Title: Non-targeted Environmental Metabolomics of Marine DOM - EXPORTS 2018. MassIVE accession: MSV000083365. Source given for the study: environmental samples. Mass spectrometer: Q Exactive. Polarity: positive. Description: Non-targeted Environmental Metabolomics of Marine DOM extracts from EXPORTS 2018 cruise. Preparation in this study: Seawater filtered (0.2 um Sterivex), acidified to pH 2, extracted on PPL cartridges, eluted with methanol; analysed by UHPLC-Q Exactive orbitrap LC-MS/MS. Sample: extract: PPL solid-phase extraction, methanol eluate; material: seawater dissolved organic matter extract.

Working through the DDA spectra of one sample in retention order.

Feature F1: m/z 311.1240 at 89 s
124.076 46 C7H10NO+
126.055 51 C6H8NO2+
232.097 71 C13H14NO3+ loss of CH5NO3
247.108 87 C13H15N2O3+ loss of CH2O2 + H2O
248.091 64 C13H14NO4+ loss of CH5NO2
265.118 141 C13H17N2O4+ loss of CH2O2
266.101 58
267.134 59 C13H19N2O4+ loss of CO2
275.103 101 C14H15N2O4+ loss of 2 H2O
276.087 46 C14H14NO5+ loss of H2O + NH3
293.113 418 C14H17N2O5+ loss of H2O
293.150 72
294.098 115 C14H16NO6+ loss of NH3
311.125 999 C14H19N2O6+ (precursor)
C14H19N2O6+; most likely C14H18N2O6 as [M+H]+. No structure assigned. Estimated probability 0.86.

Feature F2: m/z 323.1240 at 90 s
216.102 35 C13H14NO2+
259.107 47
261.123 59 C14H17N2O3+ loss of CH2O3
263.103 33 C13H15N2O4+ loss of C2H4O2
277.082 33 C13H13N2O5+ loss of C2H6O
277.118 106 C14H17N2O4+ loss of CH2O2
278.103 29 C14H16NO5+ loss of CH3NO
279.135 33 C14H19N2O4+ loss of CO2
287.103 55 C15H15N2O4+ loss of 2 H2O
305.077 45
305.113 269 C15H17N2O5+ loss of H2O
305.150 75
306.099 64
323.124 999 C15H19N2O6+ (precursor)
Composition C15H19N2O6+; not identified further. Estimated probability 0.99.

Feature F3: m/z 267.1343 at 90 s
110.060 15 C6H8NO+
162.092 16 C10H12NO+
203.118 25 C12H15N2O+ loss of CH2O2 + H2O
205.098 26 C11H13N2O2+ loss of C2H6O2
221.095 37
221.129 32 C12H17N2O2+ loss of CH2O2
223.108 23 C11H15N2O3+ loss of C2H4O
231.114 32
235.108 16 C12H15N2O3+ loss of CH4O
249.052 94
249.087 71
249.124 169 C13H17N2O3+ loss of H2O
250.105 26
267.135 999 C13H19N2O4+ (precursor)
Composition C13H19N2O4+; not identified further. Another ion of the same compound would help confirm this. Estimated probability 0.97.
